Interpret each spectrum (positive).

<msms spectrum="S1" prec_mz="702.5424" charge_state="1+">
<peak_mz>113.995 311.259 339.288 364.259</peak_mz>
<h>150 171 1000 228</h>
<label>"C4H2O4+•" "C22H33N+•" "C21H39O3+" "C18H39NO4P+"</label>
</msms>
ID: Composition C39H77NO7P+; not identified further. Likely class: Glycerophospholipids.

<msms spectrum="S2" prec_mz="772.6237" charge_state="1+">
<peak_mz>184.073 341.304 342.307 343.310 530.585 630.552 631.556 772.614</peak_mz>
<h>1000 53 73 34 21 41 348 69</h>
<label>"C5H15NO4P+" "C21H41O3+" "" "" "" "" "" "precursor"</label>
</msms>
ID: Lipid: PC O-36:2 (C44H86NO7P, [M+H]+).

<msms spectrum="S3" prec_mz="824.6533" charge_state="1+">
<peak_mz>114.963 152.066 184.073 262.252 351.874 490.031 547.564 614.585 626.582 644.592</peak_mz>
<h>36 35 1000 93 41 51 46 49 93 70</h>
<label>"" "" "C5H15NO4P+" "C18H32N+" "" "" "" "C41H76NO2+" "" ""</label>
</msms>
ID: Lipid: PC O-40:4 (C48H90NO7P, [M+H]+).

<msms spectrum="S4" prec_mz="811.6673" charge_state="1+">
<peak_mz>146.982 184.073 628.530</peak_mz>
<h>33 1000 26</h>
<label>"" "C5H15NO4P+" ""</label>
</msms>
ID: [M+H]+ of SM 42:3;O2, C47H91N2O6P.

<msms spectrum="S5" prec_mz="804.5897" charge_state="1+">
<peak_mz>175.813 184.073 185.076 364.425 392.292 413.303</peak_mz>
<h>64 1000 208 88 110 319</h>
<label>"" "C5H15NO4P+" "" "" "C20H43NO4P+" ""</label>
</msms>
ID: Composition C47H83NO7P+; not identified further. Likely class: Glycerophospholipids.

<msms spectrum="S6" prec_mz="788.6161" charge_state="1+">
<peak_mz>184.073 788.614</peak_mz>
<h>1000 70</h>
<label>"C5H15NO4P+" "precursor"</label>
</msms>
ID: C44H87NO8P+; most likely C44H86NO8P as [M+H]+. No structure assigned. Likely class: Glycerophospholipids.

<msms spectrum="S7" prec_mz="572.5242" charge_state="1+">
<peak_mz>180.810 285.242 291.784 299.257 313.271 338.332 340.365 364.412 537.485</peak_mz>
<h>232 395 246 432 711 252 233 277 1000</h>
<label>"" "C17H33O3+" "" "C18H35O3+" "C19H37O3+" "" "" "" "C34H65O4+ (H2O + NH3 lost)"</label>
</msms>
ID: Lipid: DG 31:0 (C34H66O5, [M+NH4]+).

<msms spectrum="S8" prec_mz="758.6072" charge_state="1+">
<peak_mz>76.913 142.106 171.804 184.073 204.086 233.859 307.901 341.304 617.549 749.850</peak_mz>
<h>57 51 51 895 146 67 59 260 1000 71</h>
<label>"" "" "" "C5H15NO4P+" "" "" "" "C21H41O3+" "C40H73O4+ (C3H12NO3P lost)" ""</label>
</msms>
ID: Precursor ion composition C43H85NO7P+; no structure assigned.

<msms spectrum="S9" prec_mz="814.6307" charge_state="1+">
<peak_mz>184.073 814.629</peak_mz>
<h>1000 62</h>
<label>"C5H15NO4P+" "precursor"</label>
</msms>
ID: C46H89NO8P+; most likely C46H88NO8P as [M+H]+. No structure assigned. Likely class: Glycerophospholipids.

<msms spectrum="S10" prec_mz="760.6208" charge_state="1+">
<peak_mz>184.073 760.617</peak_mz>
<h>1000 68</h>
<label>"C5H15NO4P+" "precursor"</label>
</msms>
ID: [M+H]+ of PC O-35:1, C43H86NO7P.

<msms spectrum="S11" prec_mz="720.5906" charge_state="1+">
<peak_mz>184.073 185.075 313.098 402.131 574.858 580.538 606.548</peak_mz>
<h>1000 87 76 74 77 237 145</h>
<label>"C5H15NO4P+" "" "" "" "" "" ""</label>
</msms>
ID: ether phosphatidylcholine; PC O-32:0; C40H82NO7P; [M+H]+.

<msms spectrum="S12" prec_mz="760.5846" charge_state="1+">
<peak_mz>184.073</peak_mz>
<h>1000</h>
<label>"C5H15NO4P+"</label>
</msms>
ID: C42H83NO8P+; most likely C42H82NO8P as [M+H]+. No structure assigned. Likely class: Glycerophospholipids.

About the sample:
Species: Homo sapiens
Acquired on: Thermo Q Exactive Orbitrap
Preparation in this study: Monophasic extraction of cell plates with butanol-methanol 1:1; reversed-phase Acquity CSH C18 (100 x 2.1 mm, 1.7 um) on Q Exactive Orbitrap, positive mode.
Genotype: empty vector control
Material: prostate cancer cells
Strain: CWR22res
Extract: butanol-methanol 1:1
Sample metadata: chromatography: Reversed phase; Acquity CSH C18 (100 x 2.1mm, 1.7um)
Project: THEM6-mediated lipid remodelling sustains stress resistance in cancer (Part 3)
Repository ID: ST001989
